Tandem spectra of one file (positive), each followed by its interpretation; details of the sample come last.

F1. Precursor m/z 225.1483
strong (>30%): 109.102 [C8H13+] 123.081 [C8H11O+] 167.107 [C10H15O2+ loss of C3H6O]
medium (5-30%): 107.086 [C8H11+] 119.086 [C9H11+] 121.101 123.117 [C9H15+] 137.096 [C9H13O+ loss of C4H8O2] 147.117 [C11H15+ loss of C2H6O3] 149.096 [C10H13O+ loss of C3H8O2] 165.091 [C10H13O2+ loss of C3H8O] 189.127 [C13H17O+ loss of 2 H2O] 207.138 [C13H19O2+ loss of H2O] 225.148 [C13H21O3+ precursor]
Which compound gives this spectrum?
Ion C13H21O3+, likely [M+H]+ of C13H20O3; structure open. Estimated probability 0.87. RT = 6.2 min

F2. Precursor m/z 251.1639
strong (>30%): 95.050 [C6H7O+] 177.091 [C11H13O2+ loss of C4H10O] 195.102 [C11H15O3+ loss of C4H8]
medium (5-30%): 131.086 [C10H11+] 133.101 149.096 [C10H13O+] 159.080 233.117 233.153 [C15H21O2+ loss of H2O] 251.164 [C15H23O3+ precursor]
weak (<5%): 107.086 [C8H11+] 121.065 [C8H9O+] 145.101 191.106 [C12H15O2+ loss of C3H8O]
Identity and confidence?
Ion formula C15H23O3+; adduct and structure open. Estimated probability 1.00. RT = 6.3 min

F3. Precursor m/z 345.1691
strong (>30%): 345.169 [C20H25O5+ precursor]
medium (5-30%): 81.071 [C6H9+] 105.070 [C8H9+] 107.086 [C8H11+] 121.065 [C8H9O+] 123.081 [C8H11O+] 165.055 [C9H9O3+] 259.133 [C16H19O3+ loss of C4H6O2] 267.139 [C18H19O2+ loss of C2H6O3] 281.154 [C19H21O2+ loss of CH2O2 + H2O] 285.148 287.128 [C17H19O4+ loss of C3H6O] 299.165 [C19H23O3+ loss of CH2O2] 327.161 [C20H23O4+ loss of H2O]
What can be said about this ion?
Ion formula C20H25O5+; adduct and structure open. Estimated probability 1.00. RT = 6.3 min

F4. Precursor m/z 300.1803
strong (>30%): 223.133 [C13H19O3+ loss of C2H7NO2] 265.143 [C15H21O4+ loss of H2O + NH3] 283.154 [C15H23O5+ loss of NH3]
medium (5-30%): 107.086 [C8H11+] 113.060 [C6H9O2+] 113.096 [C7H13O+] 155.107 [C9H15O2+] 181.086 [C10H13O3+] 181.122 [C11H17O2+] 205.122 [C13H17O2+ loss of C2H9NO3] 207.102 [C12H15O3+ loss of C3H11NO2] 219.138 [C14H19O2+ loss of CH7NO3] 225.112 [C12H17O4+ loss of C3H9NO] 247.133 [C15H19O3+ loss of 2 H2O + NH3]
What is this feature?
Ion C15H26NO5+, likely [M+NH4]+ of C15H22O5; structure open. Estimated probability 0.98. RT = 6.4 min

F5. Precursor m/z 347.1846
strong (>30%): 347.184 [C20H27O5+ precursor]
medium (5-30%): 105.070 [C8H9+] 119.086 [C9H11+] 145.101 157.101 [C12H13+] 173.132 [C13H17+] 203.107 [C13H15O2+] 265.159 [C19H21O+ loss of CH6O4] 269.154 [C18H21O2+ loss of C2H6O3] 283.170 [C19H23O2+ loss of CH2O2 + H2O] 287.165 [C18H23O3+ loss of C2H4O2] 293.153 [C20H21O2+ loss of 3 H2O] 311.164 [C20H23O3+ loss of 2 H2O] 329.175 [C20H25O4+ loss of H2O]
Annotation?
Ion formula C20H27O5+; adduct and structure open. Estimated probability 1.00. RT = 6.4 min

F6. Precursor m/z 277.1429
strong (>30%): 277.143 [C16H21O4+ precursor]
medium (5-30%): 105.070 [C8H9+] 107.086 [C8H11+] 119.086 [C9H11+] 131.086 [C10H11+] 145.101 151.075 [C9H11O2+] 157.101 [C12H13+] 199.112 [C14H15O+ loss of C2H6O3] 203.143 [C14H19O+ loss of C2H2O3] 213.127 [C15H17O+ loss of CH2O2 + H2O] 217.122 [C14H17O2+ loss of C2H4O2] 231.138 [C15H19O2+ loss of CH2O2] 259.133 [C16H19O3+ loss of H2O]
What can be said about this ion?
Ion formula C16H21O4+; adduct and structure open. Estimated probability 0.99. RT = 6.5 min

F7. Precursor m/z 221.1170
strong (>30%): 85.029 [C4H5O2+] 161.096 [C11H13O+ loss of C2H4O2] 165.055 [C9H9O3+ loss of C4H8] 203.107 [C13H15O2+ loss of H2O] 221.117 [C13H17O3+ precursor]
medium (5-30%): 83.050 [C5H7O+] 91.055 [C7H7+] 105.070 [C8H9+] 119.086 [C9H11+] 133.101 137.096 [C9H13O+ loss of C4H4O2] 163.075 [C10H11O2+ loss of C3H6O] 175.112 [C12H15O+ loss of CH2O2] 179.106 [C11H15O2+ loss of C2H2O]
Annotation?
Ion C13H17O3+, likely [M+H]+ of C13H16O3; structure open. Estimated probability 0.83. RT = 6.5 min

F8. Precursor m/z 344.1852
strong (>30%): 91.055 [C7H7+] 158.117 [C8H16NO2+] 251.143 [C18H19O+ loss of C2H7NO3] 268.170 [C18H22NO+ loss of C2H4O3] 344.187 [C20H26NO4+ precursor]
medium (5-30%): 93.070 [C7H9+] 95.086 [C7H11+] 117.070 [C9H9+] 120.081 [C8H10N+] 129.070 [C10H9+] 141.070 [C11H9+] 155.086 [C12H11+] 223.149 [C17H19+] 286.180 [C18H24NO2+ loss of C2H2O2]
Annotation?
Ion formula C20H26NO4+; adduct and structure open. Estimated probability 0.99. RT = 6.5 min

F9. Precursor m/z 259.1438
strong (>30%): 214.123 [C14H16NO+ loss of CH3NO] 242.118 [C15H16NO2+ loss of NH3] 244.121 [C14H16N2O2+•] 259.145 [C15H19N2O2+ precursor]
medium (5-30%): 94.066 [C6H8N+] 122.060 [C7H8NO+] 124.076 [C7H10NO+] 135.117 [C10H15+] 136.076 [C8H10NO+] 138.091 [C8H12NO+] 145.101 186.128 [C13H16N+ loss of C2H3NO2] 199.098 243.113 [C14H15N2O2+ loss of CH4]
Which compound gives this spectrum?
Ion C15H19N2O2+, likely [M+H]+ of C15H18N2O2; structure open. Estimated probability 0.90. RT = 6.5 min

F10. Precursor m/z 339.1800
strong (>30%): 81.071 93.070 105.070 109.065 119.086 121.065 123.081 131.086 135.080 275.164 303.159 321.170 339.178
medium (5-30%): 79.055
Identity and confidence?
Unknown. RT = 6.6 min

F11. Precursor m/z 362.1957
strong (>30%): 91.055 [C7H7+] 251.143 [C18H19O+] 344.186 [C20H26NO4+ loss of H2O]
medium (5-30%): 117.070 [C9H9+] 120.081 [C8H10N+] 131.086 [C10H11+] 141.070 [C11H9+] 155.085 [C12H11+] 158.096 [C11H12N+] 208.097 [C11H14NO3+] 223.148 [C17H19+] 233.132 [C18H17+] 268.169 [C18H22NO+ loss of C2H6O4] 326.175 [C20H24NO3+ loss of 2 H2O]
Best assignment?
Ion formula C20H28NO5+; adduct and structure open. Estimated probability 1.00. RT = 6.7 min

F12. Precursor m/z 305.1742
strong (>30%): 79.055 [C6H7+] 81.070 [C6H9+] 83.050 [C5H7O+] 93.070 [C7H9+] 101.060 [C5H9O2+] 105.070 [C8H9+] 109.065 [C7H9O+] 119.086 [C9H11+] 145.101 165.055 [C9H9O3+] 183.117 [C14H15+] 287.128 287.164 [C18H23O3+ loss of H2O] 305.174 [C18H25O4+ precursor]
What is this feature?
Ion formula C18H25O4+; adduct and structure open. Estimated probability 0.98. RT = 6.7 min

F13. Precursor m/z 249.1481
strong (>30%): 109.029 [C6H5O2+] 231.138 [C15H19O2+ loss of H2O] 249.148 [C15H21O3+ precursor]
medium (5-30%): 95.050 [C6H7O+] 107.086 [C8H11+] 119.086 [C9H11+] 147.080 149.096 [C10H13O+] 161.096 [C11H13O+ loss of C4H8O2] 175.075 [C11H11O2+ loss of C4H10O] 189.091 [C12H13O2+ loss of C3H8O] 189.127 [C13H17O+ loss of C2H4O2] 203.143 [C14H19O+ loss of CH2O2] 213.127 [C15H17O+ loss of 2 H2O]
Which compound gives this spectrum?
Ion C15H21O3+, likely [M+H]+ of C15H20O3; structure open. Estimated probability 0.84. RT = 6.7 min

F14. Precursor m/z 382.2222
strong (>30%): 163.112 [C11H15O+] 181.122 [C11H17O2+]
medium (5-30%): 125.060 [C7H9O2+] 157.101 [C12H13+] 203.107 [C13H15O2+] 283.169 [C19H23O2+ loss of CH9NO4] 301.180 [C19H25O3+ loss of CH7NO3] 311.164 [C20H23O3+ loss of H9NO3] 329.175 [C20H25O4+ loss of 2 H2O + NH3] 347.148 347.185 [C20H27O5+ loss of H2O + NH3] 365.159 365.197 [C20H29O6+ loss of NH3]
weak (<5%): 145.101
What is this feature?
Ion C20H32NO6+, likely [M+NH4]+ of C20H28O6; structure open. Estimated probability 0.99. RT = 6.7 min

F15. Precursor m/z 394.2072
strong (>30%): 83.050 [C5H7O+] 87.045 [C4H7O2+] 101.060 [C5H9O2+] 155.070 [C8H11O3+]
medium (5-30%): 105.055 [C4H9O3+] 169.086 [C9H13O3+] 173.081 [C8H13O4+] 187.097 [C9H15O4+] 191.091 [C8H15O5+] 205.107 [C9H17O5+] 259.116 273.133 [C13H21O6+] 291.144 [C13H23O7+] 377.155
What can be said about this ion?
Ion C17H32NO9+, likely [M+NH4]+ of C17H28O9; structure open. Class: Carboxylic acids and derivatives. Estimated probability 1.00. RT = 6.8 min.
Structure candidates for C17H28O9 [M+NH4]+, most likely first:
CCC(O)CC(=O)OC(C)CC(=O)OC(C)CC(=O)OC(C)CC(=O)O (in silico): 9%
COC(=O)CC(C)OC(=O)CC(C)OC(=O)CC(C)OC(=O)CC(C)O (in silico): 3%
none of these: 88%

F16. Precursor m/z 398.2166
strong (>30%): 303.159 [C18H23O4+ loss of C2H9NO3] 345.170 [C20H25O5+ loss of 2 H2O + NH3] 363.180 [C20H27O6+ loss of H2O + NH3]
medium (5-30%): 109.065 [C7H9O+] 191.070 [C11H11O3+] 257.154 [C17H21O2+] 285.148 [C18H21O3+] 287.128 [C17H19O4+] 299.164 [C19H23O3+ loss of CH9NO4] 305.139 [C17H21O5+ loss of C3H11NO2] 317.175 [C19H25O4+ loss of CH7NO3] 327.158 335.185 [C19H27O5+ loss of CH5NO2] 381.195
Annotation?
Ion C20H32NO7+, likely [M+NH4]+ of C20H28O7; structure open. Estimated probability 0.99. RT = 6.8 min

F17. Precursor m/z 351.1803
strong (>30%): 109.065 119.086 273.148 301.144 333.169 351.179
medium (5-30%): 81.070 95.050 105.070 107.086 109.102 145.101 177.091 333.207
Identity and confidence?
Not annotated. RT = 6.8 min

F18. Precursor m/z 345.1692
strong (>30%): 219.102 [C13H15O3+] 259.133 [C16H19O3+ loss of C4H6O2] 261.112 [C15H17O4+ loss of C5H8O] 285.148 [C18H21O3+ loss of C2H4O2] 287.128 [C17H19O4+ loss of C3H6O] 299.164 [C19H23O3+ loss of CH2O2] 303.159 [C18H23O4+ loss of C2H2O] 327.160 [C20H23O4+ loss of H2O] 345.169 [C20H25O5+ precursor]
medium (5-30%): 205.123 [C13H17O2+] 233.117 [C14H17O3+] 243.138 [C16H19O2+] 257.154 [C17H21O2+ loss of C3H4O3] 267.138 [C18H19O2+ loss of C2H6O3]
What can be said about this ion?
Ion formula C20H25O5+; adduct and structure open. Estimated probability 1.00. RT = 7.0 min

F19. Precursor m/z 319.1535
strong (>30%): 301.143 [C18H21O4+ loss of H2O] 319.153 [C18H23O5+ precursor]
medium (5-30%): 81.071 [C6H9+] 83.050 [C5H7O+] 95.050 [C6H7O+] 101.060 [C5H9O2+] 105.070 [C8H9+] 107.086 [C8H11+] 109.065 [C7H9O+] 131.086 [C10H11+] 259.133 [C16H19O3+ loss of C2H4O2] 273.149 [C17H21O3+ loss of CH2O2] 277.144 [C16H21O4+ loss of C2H2O] 301.180
Best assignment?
Ion formula C18H23O5+; adduct and structure open. Estimated probability 0.99. RT = 7.1 min

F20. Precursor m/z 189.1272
strong (>30%): 171.117 [C13H15+ loss of H2O] 189.127 [C13H17O+ precursor]
medium (5-30%): 105.070 [C8H9+ loss of C5H8O] 119.086 [C9H11+ loss of C4H6O] 133.101 143.086 [C11H11+ loss of C2H6O] 145.101 147.081 147.117 [C11H15+ loss of C2H2O] 156.093 [C12H12+•] 159.117 [C12H15+ loss of CH2O] 161.096 [C11H13O+ loss of C2H4] 174.104 [C12H14O+•]
weak (<5%): 133.065 [C9H9O+ loss of C4H8]
Best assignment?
Ion formula C13H17O+; adduct and structure open. Estimated probability 1.00. RT = 7.2 min

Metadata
Source given for the study: environmental samples
Mass spectrometer: Q Exactive
Preparation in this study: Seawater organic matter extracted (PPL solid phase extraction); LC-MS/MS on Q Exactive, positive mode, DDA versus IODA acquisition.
Sample: material: seawater dissolved organic matter; method: IODA acquisition, positive mode
Dataset: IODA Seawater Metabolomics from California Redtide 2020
